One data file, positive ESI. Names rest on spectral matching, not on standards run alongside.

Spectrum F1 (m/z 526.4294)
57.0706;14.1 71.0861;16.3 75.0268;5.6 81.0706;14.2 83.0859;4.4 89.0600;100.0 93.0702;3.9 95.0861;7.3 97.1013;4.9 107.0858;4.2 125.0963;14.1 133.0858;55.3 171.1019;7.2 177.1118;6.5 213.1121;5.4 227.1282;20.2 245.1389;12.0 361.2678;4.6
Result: Likely formula C27H56O8 ([M+NH4]+, ion C27H60NO8+). Likely class: Organooxygen compounds. Confidence 0.91. Retention time: 619 s.
Candidates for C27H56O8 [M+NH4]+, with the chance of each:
CCCCCCCCCCCCCOCCOCCOCCOCCOCCOCCOCCO: 30%
CC(C)CCCCCCCCCCOCCOCCOCCOCCOCCOCCOCCO: 6%
other: 64%
Peak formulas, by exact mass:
m/z 245.1389 C12H21O5+
m/z 227.1282 C12H19O4+
m/z 213.1121 C11H17O4+
m/z 171.1019 C9H15O3+
m/z 125.0963 C8H13O+
m/z 107.0858 C8H11+
m/z 97.1013 C7H13+
m/z 95.0861 C7H11+
m/z 83.0859 C6H11+
m/z 81.0706 C6H9+
m/z 71.0861 C5H11+
m/z 57.0706 C4H9+

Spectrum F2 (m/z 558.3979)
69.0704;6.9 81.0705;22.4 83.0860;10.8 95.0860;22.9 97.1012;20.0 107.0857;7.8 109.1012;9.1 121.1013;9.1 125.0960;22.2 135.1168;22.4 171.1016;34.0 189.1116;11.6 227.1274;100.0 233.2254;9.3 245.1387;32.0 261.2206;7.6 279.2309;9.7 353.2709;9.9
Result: Likely formula C30H52O8 ([M+NH4]+, ion C30H56NO8+). Confidence 0.91. Retention time: 634 s.
Peak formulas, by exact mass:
m/z 279.2309 C18H31O2+
m/z 261.2206 C18H29O+
m/z 245.1387 C12H21O5+
m/z 233.2254 C17H29+
m/z 227.1274 C12H19O4+
m/z 189.1116 C9H17O4+
m/z 171.1016 C9H15O3+
m/z 135.1168 C10H15+
m/z 125.0960 C8H13O+
m/z 121.1013 C9H13+
m/z 109.1012 C8H13+
m/z 107.0857 C8H11+
m/z 97.1012 C7H13+
m/z 95.0860 C7H11+
m/z 83.0860 C6H11+
m/z 81.0705 C6H9+
m/z 69.0704 C5H9+

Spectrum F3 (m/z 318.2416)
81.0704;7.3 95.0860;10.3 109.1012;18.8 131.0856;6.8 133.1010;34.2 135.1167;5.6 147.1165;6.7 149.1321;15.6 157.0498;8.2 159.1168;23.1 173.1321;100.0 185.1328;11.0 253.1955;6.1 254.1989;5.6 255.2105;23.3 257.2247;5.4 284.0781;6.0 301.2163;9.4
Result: The ion is C20H32NO2+. Confidence 1.00. Retention time: 636 s.
Peak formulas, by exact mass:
m/z 301.2163 C20H29O2+ (loss of NH3)
m/z 255.2105 C19H27+ (loss of CH5NO2)
m/z 253.1955 C19H25+ (loss of CH7NO2)
m/z 185.1328 C14H17+ (loss of C6H15NO2)
m/z 173.1321 C13H17+ (loss of C7H15NO2)
m/z 159.1168 C12H15+ (loss of C8H17NO2)
m/z 149.1321 C11H17+ (loss of C9H15NO2)
m/z 147.1165 C11H15+ (loss of C9H17NO2)
m/z 135.1167 C10H15+ (loss of C10H17NO2)
m/z 133.1010 C10H13+ (loss of C10H19NO2)
m/z 131.0856 C10H11+ (loss of C10H21NO2)
m/z 109.1012 C8H13+
m/z 95.0860 C7H11+
m/z 81.0704 C6H9+

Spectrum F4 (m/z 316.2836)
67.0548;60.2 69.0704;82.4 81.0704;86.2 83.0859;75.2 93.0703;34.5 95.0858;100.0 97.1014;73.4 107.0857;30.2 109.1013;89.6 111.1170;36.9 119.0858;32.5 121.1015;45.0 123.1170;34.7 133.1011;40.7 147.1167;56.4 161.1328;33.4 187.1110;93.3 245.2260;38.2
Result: The ion is C18H38NO3+. Confidence 1.00. Retention time: 645 s.
Candidates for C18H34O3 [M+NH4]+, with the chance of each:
FA 18:1+1O, CCCCCCCCC1OC1CCCCCCCC(=O)O: 48%
other: 52%
Peak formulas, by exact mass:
m/z 245.2260 C18H29+ (loss of H9NO3)
m/z 161.1328 C12H17+ (loss of C6H21NO3)
m/z 147.1167 C11H15+ (loss of C7H23NO3)
m/z 133.1011 C10H13+ (loss of C8H25NO3)
m/z 123.1170 C9H15+ (loss of C9H23NO3)
m/z 121.1015 C9H13+ (loss of C9H25NO3)
m/z 119.0858 C9H11+ (loss of C9H27NO3)
m/z 111.1170 C8H15+
m/z 109.1013 C8H13+
m/z 107.0857 C8H11+
m/z 97.1014 C7H13+
m/z 95.0858 C7H11+
m/z 93.0703 C7H9+
m/z 83.0859 C6H11+
m/z 81.0704 C6H9+
m/z 69.0704 C5H9+
m/z 67.0548 C5H7+

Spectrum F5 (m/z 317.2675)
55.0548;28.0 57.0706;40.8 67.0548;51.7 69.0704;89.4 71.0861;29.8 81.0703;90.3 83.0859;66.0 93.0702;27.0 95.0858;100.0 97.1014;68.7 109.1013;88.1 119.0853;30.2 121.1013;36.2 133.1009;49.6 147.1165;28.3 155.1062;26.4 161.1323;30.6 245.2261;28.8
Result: Tentative: 9,10-Dihydroxystearic acid (C18H36O4, [M+H]+), CCCCCCCCC(O)C(O)CCCCCCCC(=O)O, or a close isomer. Chain, branch and double-bond positions are not determined. Compound class: Lipids and lipid-like molecules / Fatty Acyls. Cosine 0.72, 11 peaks. Retention time: 648 s.
Peak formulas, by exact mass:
m/z 109.1013 C8H13+
m/z 97.1014 C7H13+
m/z 95.0858 C7H11+
m/z 83.0859 C6H11+
m/z 81.0703 C6H9+
m/z 71.0861 C5H11+
m/z 69.0704 C5H9+
m/z 67.0548 C5H7+
m/z 57.0706 C4H9+
m/z 55.0548 C4H7+

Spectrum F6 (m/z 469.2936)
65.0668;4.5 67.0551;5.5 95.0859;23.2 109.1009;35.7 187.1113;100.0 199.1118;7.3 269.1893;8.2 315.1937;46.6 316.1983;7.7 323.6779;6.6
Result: Tentative composition C29H41O5+. Confidence 0.66. Retention time: 661 s.
Peak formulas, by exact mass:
m/z 315.1937 C20H27O3+ (loss of C9H14O2)
m/z 269.1893 C19H25O+
m/z 199.1118 C14H15O+
m/z 187.1113 C13H15O+
m/z 109.1009 C8H13+
m/z 95.0859 C7H11+
m/z 67.0551 C5H7+

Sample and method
Listed for the study as a whole: Bacteria, Fungi
MS platform: Q Exactive Plus
Study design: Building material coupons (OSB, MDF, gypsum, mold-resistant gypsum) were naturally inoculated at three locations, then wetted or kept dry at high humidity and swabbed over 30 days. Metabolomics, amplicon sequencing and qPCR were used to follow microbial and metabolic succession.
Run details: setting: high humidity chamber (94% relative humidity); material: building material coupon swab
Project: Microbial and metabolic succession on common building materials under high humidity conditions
Tags: metabolomics, built environment
